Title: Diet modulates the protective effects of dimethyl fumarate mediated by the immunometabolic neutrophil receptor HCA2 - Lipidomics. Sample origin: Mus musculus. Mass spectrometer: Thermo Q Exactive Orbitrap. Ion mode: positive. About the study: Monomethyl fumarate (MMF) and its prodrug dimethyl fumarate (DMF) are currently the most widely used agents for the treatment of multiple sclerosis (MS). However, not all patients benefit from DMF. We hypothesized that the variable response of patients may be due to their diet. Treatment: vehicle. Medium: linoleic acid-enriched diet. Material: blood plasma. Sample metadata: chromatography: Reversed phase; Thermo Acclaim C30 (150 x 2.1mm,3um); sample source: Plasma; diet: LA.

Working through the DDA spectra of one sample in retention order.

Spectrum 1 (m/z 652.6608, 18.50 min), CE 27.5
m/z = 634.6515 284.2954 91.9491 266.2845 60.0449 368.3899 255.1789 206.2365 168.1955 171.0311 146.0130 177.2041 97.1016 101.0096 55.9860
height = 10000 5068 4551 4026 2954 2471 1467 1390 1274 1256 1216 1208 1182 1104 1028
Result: C42H86NO3+; most likely C42H85NO3 as [M+H]+. No structure assigned.
Assigned peaks: m/z 634.6515 C42H84NO2+ loss of H2O; m/z 368.3899 C24H50NO+; m/z 284.2954 C18H38NO+; m/z 266.2845 C18H36N+; m/z 97.1016 C7H13+; m/z 60.0449 C2H6NO+

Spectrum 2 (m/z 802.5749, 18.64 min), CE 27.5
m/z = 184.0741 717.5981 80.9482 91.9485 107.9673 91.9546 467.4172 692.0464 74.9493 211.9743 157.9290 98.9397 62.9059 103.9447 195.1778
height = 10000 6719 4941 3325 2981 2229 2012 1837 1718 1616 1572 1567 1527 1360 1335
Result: The ion is best explained as C47H81NO7P+.
Assigned peaks: m/z 184.0741 C5H15NO4P+

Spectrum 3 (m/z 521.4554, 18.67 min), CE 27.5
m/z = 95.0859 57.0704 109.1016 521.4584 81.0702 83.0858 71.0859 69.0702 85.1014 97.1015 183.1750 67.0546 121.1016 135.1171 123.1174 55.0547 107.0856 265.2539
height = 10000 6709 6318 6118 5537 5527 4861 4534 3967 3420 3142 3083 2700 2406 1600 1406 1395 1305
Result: C33H61O4+; most likely C33H62O5 as [M+H-H2O]+. No structure assigned.
Assigned peaks: m/z 521.4584 C33H61O4+ precursor; m/z 265.2539 C18H33O+; m/z 183.1750 C12H23O+; m/z 135.1171 C10H15+; m/z 123.1174 C9H15+; m/z 121.1016 C9H13+; m/z 109.1016 C8H13+; m/z 107.0856 C8H11+; m/z 97.1015 C7H13+; m/z 95.0859 C7H11+; m/z 85.1014 C6H13+; m/z 83.0858 C6H11+; m/z 81.0702 C6H9+; m/z 71.0859 C5H11+; m/z 69.0702 C5H9+; m/z 67.0546 C5H7+; m/z 57.0704 C4H9+; m/z 55.0547 C4H7+

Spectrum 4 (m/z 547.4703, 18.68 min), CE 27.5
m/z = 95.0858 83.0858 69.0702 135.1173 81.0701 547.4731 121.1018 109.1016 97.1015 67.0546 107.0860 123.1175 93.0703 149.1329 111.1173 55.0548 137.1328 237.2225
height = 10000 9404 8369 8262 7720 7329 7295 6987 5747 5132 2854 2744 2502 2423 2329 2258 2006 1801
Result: The ion is C35H63O4+.
Assigned peaks: m/z 547.4731 C35H63O4+ precursor; m/z 237.2225 C16H29O+; m/z 149.1329 C11H17+; m/z 137.1328 C10H17+; m/z 135.1173 C10H15+; m/z 123.1175 C9H15+; m/z 121.1018 C9H13+; m/z 111.1173 C8H15+; m/z 109.1016 C8H13+; m/z 107.0860 C8H11+; m/z 97.1015 C7H13+; m/z 95.0858 C7H11+; m/z 93.0703 C7H9+; m/z 83.0858 C6H11+; m/z 81.0701 C6H9+; m/z 69.0702 C5H9+; m/z 67.0546 C5H7+; m/z 55.0548 C4H7+

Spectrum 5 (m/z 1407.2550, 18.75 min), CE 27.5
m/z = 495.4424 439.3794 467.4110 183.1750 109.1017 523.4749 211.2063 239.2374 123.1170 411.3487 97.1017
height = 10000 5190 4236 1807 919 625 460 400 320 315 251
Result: Tentative composition C86H168NO12+.
Assigned peaks: m/z 495.4424 C31H59O4+; m/z 467.4110 C29H55O4+; m/z 439.3794 C27H51O4+; m/z 239.2374 C16H31O+; m/z 211.2063 C14H27O+; m/z 183.1750 C12H23O+; m/z 109.1017 C8H13+

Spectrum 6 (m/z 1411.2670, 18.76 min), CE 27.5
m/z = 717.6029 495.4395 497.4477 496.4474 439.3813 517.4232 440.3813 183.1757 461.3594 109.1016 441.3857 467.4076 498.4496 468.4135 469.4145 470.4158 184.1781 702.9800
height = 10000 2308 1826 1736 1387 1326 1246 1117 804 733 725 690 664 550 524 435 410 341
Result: Unknown.

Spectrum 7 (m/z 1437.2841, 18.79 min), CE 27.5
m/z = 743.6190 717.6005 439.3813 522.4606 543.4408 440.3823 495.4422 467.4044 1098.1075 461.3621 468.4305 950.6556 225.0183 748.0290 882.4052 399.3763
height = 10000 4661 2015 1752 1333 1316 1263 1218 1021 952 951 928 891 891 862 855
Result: Not annotated.

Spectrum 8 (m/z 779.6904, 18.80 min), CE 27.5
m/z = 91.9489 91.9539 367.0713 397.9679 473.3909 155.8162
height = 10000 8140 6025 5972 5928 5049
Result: No annotation.

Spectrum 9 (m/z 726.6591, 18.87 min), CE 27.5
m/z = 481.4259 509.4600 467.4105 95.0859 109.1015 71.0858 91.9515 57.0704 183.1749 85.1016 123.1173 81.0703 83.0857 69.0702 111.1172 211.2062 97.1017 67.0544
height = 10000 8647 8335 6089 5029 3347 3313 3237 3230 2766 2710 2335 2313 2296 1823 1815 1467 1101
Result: Lipid: TG 41:0 (C44H84O6, [M+NH4]+). Only the total of carbons and double bonds is known.
Assigned peaks: m/z 509.4600 C32H61O4+; m/z 481.4259 C30H57O4+; m/z 467.4105 C29H55O4+; m/z 211.2062 C14H27O+; m/z 183.1749 C12H23O+; m/z 123.1173 C9H15+; m/z 111.1172 C8H15+; m/z 109.1015 C8H13+; m/z 97.1017 C7H13+; m/z 95.0859 C7H11+; m/z 85.1016 C6H13+; m/z 83.0857 C6H11+; m/z 81.0703 C6H9+; m/z 71.0858 C5H11+; m/z 69.0702 C5H9+; m/z 67.0544 C5H7+; m/z 57.0704 C4H9+

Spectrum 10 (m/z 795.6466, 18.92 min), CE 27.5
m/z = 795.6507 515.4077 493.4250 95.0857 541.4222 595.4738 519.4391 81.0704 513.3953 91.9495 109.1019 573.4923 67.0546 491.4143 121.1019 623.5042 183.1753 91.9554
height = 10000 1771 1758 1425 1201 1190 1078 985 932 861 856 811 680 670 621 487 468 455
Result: Tentative composition C49H88NaO6+.
Assigned peaks: m/z 795.6507 C49H88NaO6+ precursor; m/z 623.5042 C39H68NaO4+ loss of C10H20O2; m/z 595.4738 C37H64NaO4+; m/z 573.4923 C37H65O4+; m/z 491.4143 C31H55O4+; m/z 183.1753 C12H23O+; m/z 121.1019 C9H13+; m/z 109.1019 C8H13+; m/z 95.0857 C7H11+; m/z 81.0704 C6H9+; m/z 67.0546 C5H7+

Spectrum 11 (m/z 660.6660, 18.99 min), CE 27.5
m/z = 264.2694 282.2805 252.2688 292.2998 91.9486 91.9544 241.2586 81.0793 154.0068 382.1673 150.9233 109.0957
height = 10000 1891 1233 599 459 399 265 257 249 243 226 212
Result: Head-group and chain ions give ceramide: Cer 18:1;O2/26:0, C44H87NO3, [M+H-H2O]+. Double-bond positions are not determined.
Assigned peaks: m/z 292.2998 C20H38N+; m/z 282.2805 C18H36NO+; m/z 264.2694 C18H34N+; m/z 252.2688 C17H34N+

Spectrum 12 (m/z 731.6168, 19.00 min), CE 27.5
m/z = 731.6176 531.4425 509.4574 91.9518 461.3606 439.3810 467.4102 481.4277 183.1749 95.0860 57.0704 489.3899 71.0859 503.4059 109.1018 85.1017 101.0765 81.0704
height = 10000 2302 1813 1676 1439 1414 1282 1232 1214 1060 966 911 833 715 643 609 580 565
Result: Tentative composition C44H84NaO6+.
Assigned peaks: m/z 731.6176 C44H84NaO6+ precursor; m/z 531.4425 C32H60NaO4+; m/z 503.4059 C30H56NaO4+; m/z 489.3899 C29H54NaO4+; m/z 461.3606 C27H50NaO4+; m/z 183.1749 C12H23O+; m/z 109.1018 C8H13+; m/z 95.0860 C7H11+; m/z 85.1017 C6H13+; m/z 81.0704 C6H9+; m/z 71.0859 C5H11+; m/z 57.0704 C4H9+

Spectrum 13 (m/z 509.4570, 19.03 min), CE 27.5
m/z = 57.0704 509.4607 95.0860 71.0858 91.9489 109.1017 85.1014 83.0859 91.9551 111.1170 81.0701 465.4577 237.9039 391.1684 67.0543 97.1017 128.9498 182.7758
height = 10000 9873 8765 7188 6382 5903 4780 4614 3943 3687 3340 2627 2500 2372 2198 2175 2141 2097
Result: The ion is C32H61O4+. Likely class: Glycerolipids. Possibly formed in the source.
Assigned peaks: m/z 509.4607 C32H61O4+ precursor; m/z 111.1170 C8H15+; m/z 109.1017 C8H13+; m/z 97.1017 C7H13+; m/z 95.0860 C7H11+; m/z 85.1014 C6H13+; m/z 83.0859 C6H11+; m/z 81.0701 C6H9+; m/z 71.0858 C5H11+; m/z 67.0543 C5H7+; m/z 57.0704 C4H9+

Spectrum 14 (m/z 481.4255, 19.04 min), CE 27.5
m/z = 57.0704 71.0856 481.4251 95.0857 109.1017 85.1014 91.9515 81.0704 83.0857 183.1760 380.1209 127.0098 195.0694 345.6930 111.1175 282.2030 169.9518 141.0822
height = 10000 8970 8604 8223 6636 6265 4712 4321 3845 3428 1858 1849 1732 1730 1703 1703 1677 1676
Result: The ion is C30H57O4+. Possibly formed in the source.
Assigned peaks: m/z 481.4251 C30H57O4+ precursor; m/z 183.1760 C12H23O+; m/z 111.1175 C8H15+; m/z 109.1017 C8H13+; m/z 95.0857 C7H11+; m/z 85.1014 C6H13+; m/z 83.0857 C6H11+; m/z 81.0704 C6H9+; m/z 71.0856 C5H11+; m/z 57.0704 C4H9+

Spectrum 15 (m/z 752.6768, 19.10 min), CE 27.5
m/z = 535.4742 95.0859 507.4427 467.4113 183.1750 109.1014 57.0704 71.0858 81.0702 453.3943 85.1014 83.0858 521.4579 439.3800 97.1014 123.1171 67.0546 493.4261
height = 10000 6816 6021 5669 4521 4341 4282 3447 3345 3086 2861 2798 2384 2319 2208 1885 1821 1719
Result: Level 3: TG 43:1 | C46H86O6 | [M+NH4]+.
Assigned peaks: m/z 535.4742 C34H63O4+; m/z 521.4579 C33H61O4+; m/z 507.4427 C32H59O4+; m/z 493.4261 C31H57O4+; m/z 467.4113 C29H55O4+; m/z 453.3943 C28H53O4+; m/z 439.3800 C27H51O4+; m/z 183.1750 C12H23O+; m/z 123.1171 C9H15+; m/z 109.1014 C8H13+; m/z 97.1014 C7H13+; m/z 95.0859 C7H11+; m/z 85.1014 C6H13+; m/z 83.0858 C6H11+; m/z 81.0702 C6H9+; m/z 71.0858 C5H11+; m/z 67.0546 C5H7+; m/z 57.0704 C4H9+

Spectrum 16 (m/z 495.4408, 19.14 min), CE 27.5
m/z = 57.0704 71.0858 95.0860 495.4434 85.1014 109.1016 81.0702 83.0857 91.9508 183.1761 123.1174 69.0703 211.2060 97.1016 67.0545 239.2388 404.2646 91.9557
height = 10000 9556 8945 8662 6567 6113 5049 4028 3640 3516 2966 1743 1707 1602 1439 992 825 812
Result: The ion is C31H59O4+. Likely class: Glycerolipids. Possibly formed in the source.
Assigned peaks: m/z 495.4434 C31H59O4+ precursor; m/z 239.2388 C16H31O+; m/z 211.2060 C14H27O+; m/z 183.1761 C12H23O+; m/z 123.1174 C9H15+; m/z 109.1016 C8H13+; m/z 97.1016 C7H13+; m/z 95.0860 C7H11+; m/z 85.1014 C6H13+; m/z 83.0857 C6H11+; m/z 81.0702 C6H9+; m/z 71.0858 C5H11+; m/z 69.0703 C5H9+; m/z 67.0545 C5H7+; m/z 57.0704 C4H9+

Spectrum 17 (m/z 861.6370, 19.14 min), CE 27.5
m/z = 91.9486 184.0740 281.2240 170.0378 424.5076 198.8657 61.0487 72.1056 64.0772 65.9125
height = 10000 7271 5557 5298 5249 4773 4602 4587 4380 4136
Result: No confident match or formula.

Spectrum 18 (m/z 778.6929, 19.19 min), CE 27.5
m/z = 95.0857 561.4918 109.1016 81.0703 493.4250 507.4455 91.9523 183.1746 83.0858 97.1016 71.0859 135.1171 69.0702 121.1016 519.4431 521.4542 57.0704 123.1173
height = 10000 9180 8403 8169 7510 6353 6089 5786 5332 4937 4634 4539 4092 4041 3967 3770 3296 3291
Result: Level 3: TG 45:2 | C48H88O6 | [M+NH4]+.
Assigned peaks: m/z 561.4918 C36H65O4+; m/z 521.4542 C33H61O4+; m/z 519.4431 C33H59O4+; m/z 507.4455 C32H59O4+; m/z 493.4250 C31H57O4+; m/z 183.1746 C12H23O+; m/z 135.1171 C10H15+; m/z 123.1173 C9H15+; m/z 121.1016 C9H13+; m/z 109.1016 C8H13+; m/z 97.1016 C7H13+; m/z 95.0857 C7H11+; m/z 83.0858 C6H11+; m/z 81.0703 C6H9+; m/z 71.0859 C5H11+; m/z 69.0702 C5H9+; m/z 57.0704 C4H9+

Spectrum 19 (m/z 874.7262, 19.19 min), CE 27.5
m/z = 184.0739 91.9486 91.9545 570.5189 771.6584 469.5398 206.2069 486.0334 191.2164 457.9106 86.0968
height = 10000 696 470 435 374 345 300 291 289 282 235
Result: phosphatidylcholine; PC 42:0; C50H100NO8P; [M+H]+. Sum composition; the individual chains are not resolved.
Assigned peaks: m/z 184.0739 C5H15NO4P+

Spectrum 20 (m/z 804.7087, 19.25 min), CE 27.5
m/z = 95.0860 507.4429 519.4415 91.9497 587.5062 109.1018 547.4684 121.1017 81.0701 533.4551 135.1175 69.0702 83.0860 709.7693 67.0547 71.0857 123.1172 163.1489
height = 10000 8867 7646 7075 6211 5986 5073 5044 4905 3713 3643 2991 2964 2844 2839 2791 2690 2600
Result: [M+NH4]+ of TG 47:3, C50H90O6 (rule-based lipid annotation). Sum composition; the individual chains are not resolved.
Assigned peaks: m/z 587.5062 C38H67O4+; m/z 533.4551 C34H61O4+; m/z 519.4415 C33H59O4+; m/z 507.4429 C32H59O4+; m/z 163.1489 C12H19+; m/z 135.1175 C10H15+; m/z 123.1172 C9H15+; m/z 121.1017 C9H13+; m/z 109.1018 C8H13+; m/z 95.0860 C7H11+; m/z 83.0860 C6H11+; m/z 81.0701 C6H9+; m/z 71.0857 C5H11+; m/z 69.0702 C5H9+; m/z 67.0547 C5H7+

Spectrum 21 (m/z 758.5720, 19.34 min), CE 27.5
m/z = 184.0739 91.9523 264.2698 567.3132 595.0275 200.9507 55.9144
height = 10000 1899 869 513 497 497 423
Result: C42H81NO8P+; most likely C42H80NO8P as [M+H]+. No structure assigned.
Assigned peaks: m/z 264.2698 C18H34N+; m/z 184.0739 C5H15NO4P+

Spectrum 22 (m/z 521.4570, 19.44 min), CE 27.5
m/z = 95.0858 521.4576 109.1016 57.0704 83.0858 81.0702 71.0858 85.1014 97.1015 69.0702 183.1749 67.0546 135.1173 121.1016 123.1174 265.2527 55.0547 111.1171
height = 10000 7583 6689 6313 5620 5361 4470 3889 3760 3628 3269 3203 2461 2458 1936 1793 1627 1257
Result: C33H61O4+; most likely C33H62O5 as [M+H-H2O]+. No structure assigned.
Assigned peaks: m/z 521.4576 C33H61O4+ precursor; m/z 265.2527 C18H33O+; m/z 183.1749 C12H23O+; m/z 135.1173 C10H15+; m/z 123.1174 C9H15+; m/z 121.1016 C9H13+; m/z 111.1171 C8H15+; m/z 109.1016 C8H13+; m/z 97.1015 C7H13+; m/z 95.0858 C7H11+; m/z 85.1014 C6H13+; m/z 83.0858 C6H11+; m/z 81.0702 C6H9+; m/z 71.0858 C5H11+; m/z 69.0702 C5H9+; m/z 67.0546 C5H7+; m/z 57.0704 C4H9+; m/z 55.0547 C4H7+

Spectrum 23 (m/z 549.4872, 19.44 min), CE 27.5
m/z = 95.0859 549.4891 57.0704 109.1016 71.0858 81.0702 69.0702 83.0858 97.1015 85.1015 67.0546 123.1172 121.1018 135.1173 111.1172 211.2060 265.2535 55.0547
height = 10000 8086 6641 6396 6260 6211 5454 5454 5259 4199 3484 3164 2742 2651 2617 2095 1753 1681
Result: C35H65O4+; most likely C35H66O5 as [M+H-H2O]+. No structure assigned.
Assigned peaks: m/z 549.4891 C35H65O4+ precursor; m/z 265.2535 C18H33O+; m/z 211.2060 C14H27O+; m/z 135.1173 C10H15+; m/z 123.1172 C9H15+; m/z 121.1018 C9H13+; m/z 111.1172 C8H15+; m/z 109.1016 C8H13+; m/z 97.1015 C7H13+; m/z 95.0859 C7H11+; m/z 85.1015 C6H13+; m/z 83.0858 C6H11+; m/z 81.0702 C6H9+; m/z 71.0858 C5H11+; m/z 69.0702 C5H9+; m/z 67.0546 C5H7+; m/z 57.0704 C4H9+; m/z 55.0547 C4H7+

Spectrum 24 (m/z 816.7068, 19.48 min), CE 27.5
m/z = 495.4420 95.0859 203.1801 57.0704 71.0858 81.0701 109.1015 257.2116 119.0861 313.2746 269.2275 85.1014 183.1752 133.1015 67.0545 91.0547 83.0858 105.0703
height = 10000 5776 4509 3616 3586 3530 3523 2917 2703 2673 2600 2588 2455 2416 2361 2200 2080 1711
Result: [M+NH4]+ of TG 48:4, C51H90O6 (rule-based lipid annotation).
Assigned peaks: m/z 495.4420 C31H59O4+; m/z 313.2746 C19H37O3+; m/z 269.2275 C20H29+; m/z 257.2116 C15H29O3+; m/z 203.1801 C15H23+; m/z 183.1752 C12H23O+; m/z 133.1015 C10H13+; m/z 119.0861 C9H11+; m/z 109.1015 C8H13+; m/z 105.0703 C8H9+; m/z 95.0859 C7H11+; m/z 91.0547 C7H7+; m/z 85.1014 C6H13+; m/z 83.0858 C6H11+; m/z 81.0701 C6H9+; m/z 71.0858 C5H11+; m/z 67.0545 C5H7+; m/z 57.0704 C4H9+

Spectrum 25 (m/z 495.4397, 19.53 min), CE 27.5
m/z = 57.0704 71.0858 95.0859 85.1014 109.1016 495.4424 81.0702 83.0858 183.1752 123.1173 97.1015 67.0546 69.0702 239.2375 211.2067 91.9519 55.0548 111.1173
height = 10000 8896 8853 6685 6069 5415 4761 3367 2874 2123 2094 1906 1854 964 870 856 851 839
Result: The ion is C31H59O4+. Possibly formed in the source.
Assigned peaks: m/z 495.4424 C31H59O4+ precursor; m/z 239.2375 C16H31O+; m/z 211.2067 C14H27O+; m/z 183.1752 C12H23O+; m/z 123.1173 C9H15+; m/z 111.1173 C8H15+; m/z 109.1016 C8H13+; m/z 97.1015 C7H13+; m/z 95.0859 C7H11+; m/z 85.1014 C6H13+; m/z 83.0858 C6H11+; m/z 81.0702 C6H9+; m/z 71.0858 C5H11+; m/z 69.0702 C5H9+; m/z 67.0546 C5H7+; m/z 57.0704 C4H9+; m/z 55.0548 C4H7+

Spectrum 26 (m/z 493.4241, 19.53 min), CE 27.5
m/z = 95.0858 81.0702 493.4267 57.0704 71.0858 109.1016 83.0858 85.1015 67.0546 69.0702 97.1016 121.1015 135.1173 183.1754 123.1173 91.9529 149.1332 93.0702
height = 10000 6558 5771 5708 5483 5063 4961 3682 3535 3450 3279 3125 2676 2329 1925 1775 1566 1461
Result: The ion is C31H57O4+.
Assigned peaks: m/z 493.4267 C31H57O4+ precursor; m/z 183.1754 C12H23O+; m/z 149.1332 C11H17+; m/z 135.1173 C10H15+; m/z 123.1173 C9H15+; m/z 121.1015 C9H13+; m/z 109.1016 C8H13+; m/z 97.1016 C7H13+; m/z 95.0858 C7H11+; m/z 93.0702 C7H9+; m/z 85.1015 C6H13+; m/z 83.0858 C6H11+; m/z 81.0702 C6H9+; m/z 71.0858 C5H11+; m/z 69.0702 C5H9+; m/z 67.0546 C5H7+; m/z 57.0704 C4H9+

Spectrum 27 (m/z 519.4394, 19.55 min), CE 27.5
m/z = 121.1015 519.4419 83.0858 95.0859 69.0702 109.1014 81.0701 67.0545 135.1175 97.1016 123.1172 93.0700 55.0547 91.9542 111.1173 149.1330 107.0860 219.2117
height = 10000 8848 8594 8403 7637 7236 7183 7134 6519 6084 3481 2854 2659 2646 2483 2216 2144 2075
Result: The ion is C33H59O4+.
Assigned peaks: m/z 519.4419 C33H59O4+ precursor; m/z 219.2117 C16H27+; m/z 149.1330 C11H17+; m/z 135.1175 C10H15+; m/z 123.1172 C9H15+; m/z 121.1015 C9H13+; m/z 111.1173 C8H15+; m/z 109.1014 C8H13+; m/z 107.0860 C8H11+; m/z 97.1016 C7H13+; m/z 95.0859 C7H11+; m/z 93.0700 C7H9+; m/z 83.0858 C6H11+; m/z 81.0701 C6H9+; m/z 69.0702 C5H9+; m/z 67.0545 C5H7+; m/z 55.0547 C4H7+

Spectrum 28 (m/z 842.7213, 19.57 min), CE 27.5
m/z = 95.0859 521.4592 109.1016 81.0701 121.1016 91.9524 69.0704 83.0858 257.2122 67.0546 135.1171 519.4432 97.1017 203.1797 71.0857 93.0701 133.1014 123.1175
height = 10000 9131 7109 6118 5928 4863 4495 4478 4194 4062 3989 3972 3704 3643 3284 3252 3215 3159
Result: Tentative composition C53H96NO6+.
Assigned peaks: m/z 521.4592 C33H61O4+; m/z 519.4432 C33H59O4+; m/z 257.2122 C15H29O3+; m/z 203.1797 C15H23+; m/z 135.1171 C10H15+; m/z 133.1014 C10H13+; m/z 123.1175 C9H15+; m/z 121.1016 C9H13+; m/z 109.1016 C8H13+; m/z 97.1017 C7H13+; m/z 95.0859 C7H11+; m/z 93.0701 C7H9+; m/z 83.0858 C6H11+; m/z 81.0701 C6H9+; m/z 71.0857 C5H11+; m/z 69.0704 C5H9+; m/z 67.0546 C5H7+

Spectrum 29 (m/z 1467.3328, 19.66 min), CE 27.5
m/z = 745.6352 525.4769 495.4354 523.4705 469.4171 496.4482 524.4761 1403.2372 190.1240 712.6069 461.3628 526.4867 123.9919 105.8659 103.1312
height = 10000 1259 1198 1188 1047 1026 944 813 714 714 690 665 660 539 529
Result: Not annotated.
